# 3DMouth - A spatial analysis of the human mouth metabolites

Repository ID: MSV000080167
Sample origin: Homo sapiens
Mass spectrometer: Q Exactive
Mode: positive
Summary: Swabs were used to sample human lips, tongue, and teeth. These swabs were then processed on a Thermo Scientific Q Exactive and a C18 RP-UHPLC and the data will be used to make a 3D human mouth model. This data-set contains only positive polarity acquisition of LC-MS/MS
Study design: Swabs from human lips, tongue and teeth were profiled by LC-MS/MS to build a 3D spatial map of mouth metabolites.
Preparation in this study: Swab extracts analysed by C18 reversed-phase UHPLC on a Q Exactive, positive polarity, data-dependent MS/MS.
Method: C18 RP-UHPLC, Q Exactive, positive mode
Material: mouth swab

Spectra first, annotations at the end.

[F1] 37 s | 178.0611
large: 119.0493; 135.0553 [C7H7N2O+ (HNCO lost)]; 172.9523; 178.0609 [C8H8N3O2+ (precursor)]
medium: 91.0547 [C7H7+ (CHN3O2 lost)]; 133.0397 [C7H5N2O+ (CH3NO lost)]; 135.0317 [C7H5NO2+•]; 136.0591; 161.0345 [C8H5N2O2+ (NH3 lost)]; 161.0731; 163.0863; 174.9850
small: 88.0228; 92.0499 [C6H6N+ (C2H2N2O2 lost)]; 93.0586; 107.0606 [C6H7N2+ (C2HNO2 lost)]; 120.0544; 123.0933; 126.0263; 128.9510; 130.9831; 135.0934; 144.0368; 146.9633; 149.0729; 154.9418; 155.9748; 162.0401
[F2] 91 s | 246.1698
large: 85.0289 [C4H5O2+]; 246.1737
medium: 111.0457; 114.0917 [C6H12NO+]; 118.0879; 124.0885; 129.0549 [C6H9O3+]; 142.0881; 155.0723; 173.0808 [C8H13O4+ (C4H11N lost)]; 187.0972 [C9H15O4+ (C3H9N lost)]; 204.0795
small: 83.0504 [C5H7O+]; 84.9610; 85.0662; 86.0329; 87.0454; 101.0612; 127.0770; 149.0728; 156.0749; 188.0732; 192.0779; 218.0271; 221.1055; 224.9287; 231.0917; 237.9104
[F3] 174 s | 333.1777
large: 189.0998 [C9H14N2NaO+]; 333.1780 [C16H26N2NaO4+ (precursor)]
small: 81.0705 [C6H9+]; 84.0822; 87.0455; 88.0770; 89.0609; 97.0538; 99.0454; 102.0920; 123.1171 [C9H15+]; 143.0959; 145.0512; 159.0673; 190.1034; 202.1075 [C9H16NO4+]; 216.1262 [C13H16N2O+•]; 233.0715; 233.0938; 248.1432; 250.1540; 288.0341; 311.1479
[F4] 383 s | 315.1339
large: 123.0806 [C8H11O+]
medium: 175.0502 [C9H7N2O2+]; 193.0608 [C9H9N2O3+]
small: 95.0860; 108.0574; 124.0839; 147.0553; 194.0643

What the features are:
F1 (178.0611): Ion formula C8H8N3O2+; adduct and structure open. Confidence 0.97.
F2 (246.1698): Ion formula C12H24NO4+; adduct and structure open. Confidence 0.99.
F3 (333.1777): Ion C16H26N2NaO4+, likely [M+Na]+ of C16H26N2O4; structure open. Class: Benzene and substituted derivatives. This ion alone may not settle the call.
F4 (315.1339): Best ion formula, uncertain: C17H19N2O4+.
